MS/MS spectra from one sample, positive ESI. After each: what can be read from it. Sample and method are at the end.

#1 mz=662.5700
57.069	132	C4H9+
67.053	149
271.233	107
289.251	111	C20H33O+
339.288	760	C21H39O3+
340.295	100
363.286	621	C23H39O3+
364.289	235
367.318	77	C23H43O3+
568.694	77
607.380	93
627.533	999	C41H71O4+ (H2O + NH3 lost)
628.538	215
645.537	188
DG 18:1_20:3, C41H72O5, [M+NH4]+; diacylglycerol by its class-specific fragments. Chain lengths come from the fragments; sn-positions and double-bond positions are open. Retention time: 15.5 min.

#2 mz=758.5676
184.073	999	C5H15NO4P+
280.898	35
319.203	37
326.325	35
360.330	37
490.233	61
518.324	50	C26H49NO7P+
637.431	32
666.794	51
695.508	121
706.415	39
740.556	186	C42H79NO7P+ (H2O lost)
741.568	52
758.564	662	C42H81NO8P+ precursor
PC 34:2, C42H80NO8P, [M+H]+; phosphatidylcholine by its class-specific fragments. Retention time: 12.6 min.

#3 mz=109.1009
41.039	526	C3H5+ (C5H8 lost)
43.017	426
43.054	589	C3H7+ (C5H6 lost)
53.039	390	C4H5+ (C4H8 lost)
55.054	502	C4H7+ (C4H6 lost)
64.032	189
65.038	999	C5H5+ (C3H8 lost)
67.054	521	C5H7+ (C3H6 lost)
78.985	205
79.055	495	C6H7+ (C2H6 lost)
80.057	336
81.069	939	C6H9+ (C2H4 lost)
92.048	395
109.101	358	C8H13+ precursor
The ion is C8H13+. Estimated probability 0.99. Retention time: 8.9 min.

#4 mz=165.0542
55.018	231	C3H3O+
63.928	118
77.038	460	C6H5+ (C3H4O3 lost)
81.069	304	C6H9+ (C3O3 lost)
91.054	402	C7H7+ (C2H2O3 lost)
93.032	327
108.046	153
109.062	461
120.090	106
121.064	128	C8H9O+ (CO2 lost)
134.972	198
137.020	248
147.045	999	C9H7O2+ (H2O lost)
165.056	234	C9H9O3+ precursor
The ion is C9H9O3+. Estimated probability 0.99. Retention time: 6.5 min.

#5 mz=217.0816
44.050	172	C2H6N+
56.049	702	C3H6N+
58.064	243	C3H8N+
73.028	80	C3H5O2+
102.055	999	C4H8NO2+
112.100	64
112.864	67
116.070	47	C5H10NO2+
130.048	97
130.074	89
145.034	76
189.083	260
198.883	63
Ion C8H13N2O5+, likely [M+H]+ of C8H12N2O5; structure open. Likely class: Carboxylic acids and derivatives. Estimated probability 0.93. Retention time: 0.9 min.
Ranked candidates: 2-[4-(carboxymethyl)-3-oxopiperazin-1-yl]acetic acid, O=C(O)CN1CCN(CC(=O)O)C(=O)C1 as [M+H]+ (0.39); Ethylenediaminetriacetic acid, O=C(O)CNCCN(CC(=O)O)CC(=O)O as [M+H-H2O]+ (0.10); something else (0.51)

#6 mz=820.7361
226.950	140
282.276	100
313.277	105	C22H35N+•
501.498	134
521.457	999	C33H61O4+
522.456	233
523.473	160	C33H63O4+
525.158	140
541.418	128
547.469	616	C35H63O4+
549.493	185
575.507	144
577.521	186	C37H69O4+
820.734	250	C51H98NO6+ precursor
Lipid: TG 48:2 (C51H94O6, [M+NH4]+). Retention time: 18.0 min.

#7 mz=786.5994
59.049	57	C3H7O+
86.058	144
104.107	61	C5H14NO+
184.072	999	C5H15NO4P+
185.075	236
487.228	108
496.808	64
505.371	50
514.801	84
523.013	64
625.518	105
722.723	66
755.280	66
786.593	978	C44H85NO8P+ precursor
Level 3: PC 36:2 | C44H84NO8P | [M+H]+. Retention time: 17.6 min.

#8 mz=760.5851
158.960	41
184.073	999	C5H15NO4P+
185.073	129
226.943	45
243.210	55	C18H27+
355.069	36
374.152	179
420.884	68
492.925	55
614.728	44
662.257	59
665.636	46
744.066	62
760.587	747	C42H83NO8P+ precursor
[M+H]+ of PC 34:1, C42H82NO8P (rule-based lipid annotation). Retention time: 17.7 min.

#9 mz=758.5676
64.967	172
87.099	75
124.999	126	C2H6O4P+
184.074	999	C5H15NO4P+
418.865	67
429.081	111
453.817	79
615.417	82
677.873	59
690.401	56
699.518	56
725.012	98
727.541	75
758.566	953	C42H81NO8P+ precursor
[M+H]+ of PC 34:2, C42H80NO8P (rule-based lipid annotation). Only the total of carbons and double bonds is known. Retention time: 18.3 min.

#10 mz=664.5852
81.068	108
91.053	76	C7H7+
97.100	90	C7H13+
337.276	157	C24H35N+•
339.289	158	C21H39O3+
365.305	188	C23H41O3+
367.320	313	C23H43O3+
369.344	114
370.354	76
608.390	99
615.088	110
629.549	999	C41H73O4+ (H2O + NH3 lost)
630.553	106
647.542	98
Ion C41H78NO5+, likely [M+NH4]+ of C41H74O5; structure open. Likely class: Glycerolipids. Estimated probability 0.96. Retention time: 16.4 min.

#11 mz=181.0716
65.966	151
70.064	134	C4H8N+
71.013	94	C3H3O2+
121.991	148
122.088	95
122.949	173
124.050	999	C5H6N3O+ (C2H3NO lost)
126.028	149
135.065	175	C6H7N4+ (CH2O2 lost)
136.979	84
138.066	393	C6H8N3O+ (HNCO lost)
139.060	100	C5H7N4O+ (C2H2O lost)
163.962	168
181.073	670	C7H9N4O2+ precursor
Ion C7H9N4O2+, likely [M+H]+ of C7H8N4O2; structure open. Estimated probability 0.91. Retention time: 1.4 min.
Ranked candidates for C7H8N4O2 [M+H]+: Theophylline, Cn1c(=O)c2[nH]cnc2n(C)c1=O (0.30); Paraxanthine, Cn1c(O)nc2ncn(C)c2c1=O (0.10); something else (0.60)

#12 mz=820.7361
146.057	165
148.122	180
376.974	135
481.877	66
521.456	999	C33H61O4+
522.461	304
547.473	234	C35H63O4+
549.484	827	C35H65O4+
550.496	114
575.508	328
576.501	281	C36H66NO4+
603.536	183	C39H71O4+
803.712	195	C51H95O6+ (NH3 lost)
820.734	506	C51H98NO6+ precursor
The ion is C51H98NO6+. Estimated probability 0.99. Retention time: 17.4 min.

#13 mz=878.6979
104.107	47	C5H14NO+
124.999	33	C2H6O4P+
184.072	389	C5H15NO4P+
185.073	36
198.154	40
398.956	29
430.916	32
614.618	29
635.367	28
783.566	36
810.597	88
810.660	31
837.677	32	C50H94O7P+ (C2H3N lost)
878.700	999	C52H97NO7P+ precursor
[M+H]+ of PC O-44:5, C52H96NO7P (rule-based lipid annotation). Only the total of carbons and double bonds is known. Retention time: 17.7 min.

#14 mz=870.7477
151.145	108
259.205	115	C18H27O+
261.219	462	C18H29O+
263.233	126
303.237	139
333.242	98
573.485	740	C37H65O4+
574.490	98
575.503	999	C37H67O4+
576.497	169
597.488	969	C39H65O4+
837.681	261
853.727	411	C55H97O6+ (NH3 lost)
870.748	963	C55H100NO6+ precursor
Level 3: C55H96O6 | [M+NH4]+ | TG 52:5 or isomer. Sum composition; the individual chains are not resolved. (triacylglycerol). Retention time: 17.8 min.

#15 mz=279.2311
55.054	428	C4H7+
67.055	974	C5H7+
69.070	426	C5H9+
71.084	219
81.069	541	C6H9+
93.071	469	C7H9+
95.085	999	C7H11+
107.085	216	C8H11+
109.103	471
123.117	304	C9H15+
137.095	247	C9H13O+
137.130	337
159.113	240
219.173	476	C15H23O+ (C3H8O lost)
The ion is C18H31O2+. Estimated probability 1.00. Retention time: 12.7 min.

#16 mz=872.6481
46.066	22
86.096	49	C5H12N+
184.072	877	C5H15NO4P+
464.344	26
629.375	23
745.460	37
804.552	106
805.585	23
833.649	74
849.128	26
849.624	78
850.115	72
850.619	27
872.652	999	C52H91NO7P+ precursor
[M+H]+ of PC O-44:8, C52H90NO7P (rule-based lipid annotation). Sum composition; the individual chains are not resolved. Retention time: 15.4 min.

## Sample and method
Organism or sample type: Homo sapiens
Acquired on: 6545 Q-TOF LC/MS
Run details: method: reversed-phase LC; dose: 5 uL injection
Study: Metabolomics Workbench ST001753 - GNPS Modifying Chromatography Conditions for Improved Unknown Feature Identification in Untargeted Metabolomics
